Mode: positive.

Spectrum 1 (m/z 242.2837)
242.285,40.9 precursor; 183.070,32.4; 71.085,66.2 C5H11+; 70.930,11.4; 57.070,100.0 C4H9+; 43.065,7.4; 43.054,44.4 C3H7+
ID: Ion formula C16H36N+; adduct and structure open. Likely class: Organonitrogen compounds. Eluted at 4.3 min.

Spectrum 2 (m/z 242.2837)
71.085,100.0 C5H11+; 57.069,50.0 C4H9+; 43.054,37.6 C3H7+
ID: Ion formula C16H36N+; adduct and structure open. Likely class: Organonitrogen compounds. Eluted at 4.7 min.

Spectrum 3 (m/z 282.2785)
107.086,6.5 C8H11+; 100.112,4.5 C6H14N+; 100.076,6.3 C5H10NO+; 97.064,6.0 C6H9O+; 93.069,11.2 C7H9+; 91.053,12.3 C7H7+; 86.094,5.2; 83.085,13.2 C6H11+; 81.069,9.0 C6H9+; 79.053,12.8 C6H7+; 69.069,45.6 C5H9+; 67.053,11.1 C5H7+; 60.044,4.1 C2H6NO+; 58.071,5.9; 58.065,6.5 C3H8N+; 57.069,41.6 C4H9+; 56.054,5.3; 55.082,4.0; 55.053,100.0 C4H7+; 55.017,15.7; 44.012,5.5 CH2NO+; 43.053,80.6 C3H7+; 43.017,6.7 C2H3O+; 41.038,37.0 C3H5+
ID: Ion formula C18H36NO+; adduct and structure open. Eluted at 4.5 min.

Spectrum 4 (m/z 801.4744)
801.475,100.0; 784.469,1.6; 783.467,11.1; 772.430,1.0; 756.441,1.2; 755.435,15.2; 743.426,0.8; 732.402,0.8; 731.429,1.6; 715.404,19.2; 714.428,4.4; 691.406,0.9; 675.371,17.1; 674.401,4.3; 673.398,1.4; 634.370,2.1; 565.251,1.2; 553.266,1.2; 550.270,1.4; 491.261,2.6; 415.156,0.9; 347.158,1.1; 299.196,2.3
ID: Unassigned. Eluted at 4.6 min.

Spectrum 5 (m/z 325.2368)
325.234,48.5 precursor; 269.210,17.9 C16H29O3+ loss of C3H4O; 223.205,30.0 C15H27O+; 205.194,98.1 C15H25+; 167.141,38.2; 163.148,15.8 C12H19+; 157.123,21.6; 153.124,22.6; 149.133,65.6; 139.111,46.0 C9H15O+; 137.097,15.3 C9H13O+; 135.117,51.7 C10H15+; 133.100,19.8 C10H13+; 131.083,17.0; 121.101,100.0 C9H13+; 109.101,49.5 C8H13+; 107.085,33.3 C8H11+; 97.101,58.6 C7H13+; 96.089,21.3; 95.084,99.1 C7H11+; 85.099,27.0; 85.064,29.9 C5H9O+; 83.084,85.8; 81.070,68.7 C6H9+; 71.084,28.7; 69.069,63.3 C5H9+; 67.053,93.4 C5H7+; 57.070,23.4 C4H9+
ID: Ion formula C19H33O4+; adduct and structure open. Eluted at 3.7 min.

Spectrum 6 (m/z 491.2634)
231.100,16.7 C14H15O3+; 213.090,27.3 C14H13O2+; 207.099,11.1; 205.085,28.9 C12H13O3+; 199.075,25.3 C13H11O2+; 189.090,35.0 C12H13O2+; 185.093,10.2; 174.066,12.7 C11H10O2+•; 173.094,15.5; 171.079,23.1 C12H11O+; 170.072,19.1 C12H10O+•; 169.065,17.0 C12H9O+; 162.065,8.5; 161.096,52.1 C11H13O+; 160.088,67.8 C11H12O+•; 157.100,21.9 C12H13+; 147.079,22.6; 143.085,62.0 C11H11+; 141.067,8.1; 137.095,9.2 C9H13O+; 137.059,8.6 C8H9O2+; 131.083,16.9; 128.061,27.3 C10H8+•; 125.060,18.0 C7H9O2+; 71.047,8.8; 57.069,100.0 C4H9+; 43.053,20.3 C3H7+; 43.017,61.8 C2H3O+
ID: Ion formula C27H39O8+; adduct and structure open. Eluted at 4.3 min.

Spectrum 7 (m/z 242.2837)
73.026,26.6; 57.070,63.2 C4H9+; 43.053,100.0 C3H7+
ID: Ion formula C16H36N+; adduct and structure open. Likely class: Organonitrogen compounds. Eluted at 4.4 min.

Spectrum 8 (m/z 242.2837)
57.070,93.1 C4H9+; 43.054,100.0 C3H7+; 41.037,14.1
ID: Ion formula C16H36N+; adduct and structure open. Likely class: Organonitrogen compounds. Eluted at 4.6 min.

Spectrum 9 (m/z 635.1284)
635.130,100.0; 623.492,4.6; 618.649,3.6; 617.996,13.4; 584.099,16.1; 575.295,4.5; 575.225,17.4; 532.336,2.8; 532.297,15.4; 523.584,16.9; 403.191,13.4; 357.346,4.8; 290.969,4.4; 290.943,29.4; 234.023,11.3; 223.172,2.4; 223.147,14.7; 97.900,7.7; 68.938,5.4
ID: No confident match or formula. Eluted at 4.8 min.

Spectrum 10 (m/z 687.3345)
687.335,100.0 precursor; 655.276,1.8; 628.314,2.9; 627.313,27.0 C33H48NaO10+ loss of C2H4O2; 587.282,13.5; 528.266,1.4; 527.260,20.1; 490.198,4.8; 483.272,4.0; 483.201,4.0; 469.181,5.4 C24H30NaO8+; 401.158,3.3 C22H25O7+; 387.141,7.6; 383.148,1.7 C22H23O6+; 369.132,3.1 C21H21O6+; 355.153,1.7 C21H23O5+; 351.227,1.6 C22H32NaO2+; 351.194,5.3 C23H27O3+; 337.176,2.8 C20H26NaO3+; 293.112,2.3; 281.077,1.8 C15H14NaO4+; 277.105,3.3; 231.100,1.6 C14H15O3+; 215.106,2.2 C14H15O2+; 213.091,2.1 C14H13O2+; 193.059,2.2; 143.084,3.5 C11H11+; 123.118,2.6
ID: Ion C35H52NaO12+, likely [M+Na]+ of C35H52O12; structure open. Likely class: Carboxylic acids and derivatives. Eluted at 4.5 min.
Structure candidates for C35H52O12 [M+Na]+, most likely first: 0.22 CC=C(C)C(=O)OC1C(C)=C2C(C1OC(=O)CCCCCCC)C(C)(OC(C)=O)CC(OC(=O)C(C)CC)C1(O)C2OC(=O)C1(C)O; 0.07 CC=C(C)C(=O)OC1C(C)=C2C(C1OC(=O)CCCC(C)CC)C(C)(OC(C)=O)CC(OC(=O)C(C)CC)C1(O)C2OC(=O)C1(C)O; 0.03 CC=C(C)C(=O)OC1C(C)=C2C(C1OC(=O)CCCCC(C)C)C(C)(OC(C)=O)CC(OC(=O)C(C)CC)C1(O)C2OC(=O)C1(C)O; 0.68 other

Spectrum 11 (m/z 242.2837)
85.102,51.3; 71.085,36.1 C5H11+; 57.069,100.0 C4H9+; 43.053,73.8 C3H7+
ID: Ion formula C16H36N+; adduct and structure open. Likely class: Organonitrogen compounds. Eluted at 4.6 min.

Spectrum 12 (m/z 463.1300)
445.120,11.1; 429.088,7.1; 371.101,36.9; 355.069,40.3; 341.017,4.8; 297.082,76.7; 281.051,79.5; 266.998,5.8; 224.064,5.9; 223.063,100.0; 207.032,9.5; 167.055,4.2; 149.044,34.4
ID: No annotation. Eluted at 4.4 min.

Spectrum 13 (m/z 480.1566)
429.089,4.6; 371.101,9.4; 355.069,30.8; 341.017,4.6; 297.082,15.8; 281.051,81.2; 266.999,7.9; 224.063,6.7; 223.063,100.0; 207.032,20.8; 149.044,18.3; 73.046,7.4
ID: Not annotated. Eluted at 4.4 min.

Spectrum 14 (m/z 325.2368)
325.238,45.7 precursor; 269.211,30.2; 223.206,45.2; 215.178,17.2; 205.196,74.0; 171.136,14.2; 149.132,45.7 C11H17+; 147.115,29.2; 139.111,28.4 C9H15O+; 135.116,34.8 C10H15+; 129.092,33.6; 124.120,20.4; 123.113,21.2; 121.101,100.0 C9H13+; 111.116,19.9 C8H15+; 111.079,17.2; 109.101,24.7 C8H13+; 98.102,15.6; 97.100,36.9 C7H13+; 95.085,79.3 C7H11+; 93.069,17.3 C7H9+; 83.086,88.9 C6H11+; 81.069,53.2 C6H9+; 71.085,46.5 C5H11+; 69.070,50.8 C5H9+; 67.053,28.2 C5H7+; 57.033,61.7 C3H5O+; 55.054,66.7 C4H7+
ID: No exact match. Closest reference: MG 16:1 ([M+H-H2O]+ 311.2581), shifted by +13.9793 (+O -H2). That gives C19H33O4+. The formula is firmer than the structure. Eluted at 3.8 min.

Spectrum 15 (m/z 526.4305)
327.201,76.5 C14H31O8+; 283.174,9.3 C12H27O7+; 239.146,4.3; 221.135,12.3; 177.111,45.2; 151.096,4.3 C6H15O4+; 134.090,4.4; 133.085,84.9; 117.090,6.3 C6H13O2+; 90.064,6.4; 89.059,100.0; 45.033,26.4 C2H5O+
ID: Ion C27H60NO8+, likely [M+NH4]+ of C27H56O8; structure open. Likely class: Organooxygen compounds. Eluted at 3.9 min.
Structure candidates for C27H56O8 [M+NH4]+, most likely first: 0.19 CCCCCCCCCCCCCOCCOCCOCCOCCOCCOCCOCCO; 0.10 CCCCCCCCCCCC(C)OCCOCCOCCOCCOCCOCCOCCO (in silico); 0.71 other

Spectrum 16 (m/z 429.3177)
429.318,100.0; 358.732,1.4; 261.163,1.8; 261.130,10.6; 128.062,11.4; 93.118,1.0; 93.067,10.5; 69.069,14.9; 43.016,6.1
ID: No confident match or formula. Eluted at 3.6 min.

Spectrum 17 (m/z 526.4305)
438.132,5.0; 363.443,4.8; 328.211,4.5; 327.200,88.8 C14H31O8+; 283.175,4.7 C12H27O7+; 223.075,7.5; 177.111,32.5; 133.085,100.0; 89.060,72.6; 69.069,7.5; 45.033,37.9 C2H5O+
ID: Ion C27H60NO8+, likely [M+NH4]+ of C27H56O8; structure open. Likely class: Organooxygen compounds. Eluted at 3.9 min.
Structure candidates for C27H56O8 [M+NH4]+, most likely first: 0.05 CCCCCCCC(CCCCC)OCCOCCOCCOCCOCCOCCOCCO; 0.05 CCCCCCCCCCCC(C)OCCOCCOCCOCCOCCOCCOCCO (in silico); 0.90 other

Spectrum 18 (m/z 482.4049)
482.405,51.9 precursor; 465.377,24.5 C25H53O7+ loss of NH3; 283.174,100.0 C12H27O7+; 177.113,12.5; 133.086,11.8; 89.059,19.5; 45.033,11.2 C2H5O+
ID: Ion C25H56NO7+, likely [M+NH4]+ of C25H52O7; structure open. Eluted at 4.0 min.
Structure candidates for C25H52O7 [M+NH4]+, most likely first: 0.20 CCCCCCCCCCCCCOCCOCCOCCOCCOCCOCCO; 0.10 CCCCCCCCCCCC(C)OCCOCCOCCOCCOCCOCCO (in silico); 0.70 other

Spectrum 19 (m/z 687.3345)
687.334,100.0 precursor; 663.909,2.6; 654.266,2.4; 628.313,5.3; 627.314,22.2; 587.282,11.8; 539.264,1.8; 527.262,22.8; 483.268,3.3 C27H40NaO6+; 483.195,6.0 C25H32NaO8+; 469.182,9.6 C24H30NaO8+; 401.157,3.4; 387.141,3.9; 369.205,2.5 C23H29O4+; 351.194,5.6; 341.133,4.8 C18H22NaO5+; 333.167,3.7; 275.125,2.1 C14H20NaO4+; 259.094,1.7; 237.090,3.5 C16H13O2+; 235.074,2.5 C16H11O2+; 203.105,1.6 C11H16NaO2+; 195.075,1.9; 175.069,2.4; 161.095,4.6 C11H13O+; 143.086,4.0 C11H11+; 123.116,1.7 C9H15+; 83.048,2.5
ID: Ion C35H52NaO12+, likely [M+Na]+ of C35H52O12; structure open. Eluted at 4.5 min.
Structure candidates for C35H52O12 [M+Na]+, most likely first: 0.09 CC=C(C)C(=O)OC1C(C)=C2C(C1OC(=O)CCCCCCC)C(C)(OC(C)=O)CC(OC(=O)C(C)CC)C1(O)C2OC(=O)C1(C)O; 0.08 CC=C(C)C(=O)OC1C(C)=C2C(C1OC(=O)CCCCC(C)CC)C(C)(OC(C)=O)CC(OC(=O)CCC)C1(O)C2OC(=O)C1(C)O (in silico); 0.05 CC=C(C)C(=O)OC1C(C)=C2C(C1OC(=O)CCCC(C)CC)C(C)(OC(C)=O)CC(OC(=O)C(C)CC)C1(O)C2OC(=O)C1(C)O; 0.78 other

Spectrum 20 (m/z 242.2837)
201.103,23.0; 136.918,8.4; 112.083,16.2; 95.084,15.7; 71.084,23.2 C5H11+; 57.069,8.1 C4H9+; 46.064,13.4 C2H8N+; 43.054,100.0 C3H7+
ID: Ion formula C16H36N+; adduct and structure open. Eluted at 4.0 min.

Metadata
Organism or sample type: Thapsia garganica
Preparation in this study: Tissues snap frozen, stored at -20C, extracted and analysed by LC-MS on an Agilent 6545 Q-TOF.
Dataset: Thapsia Chemical Defense
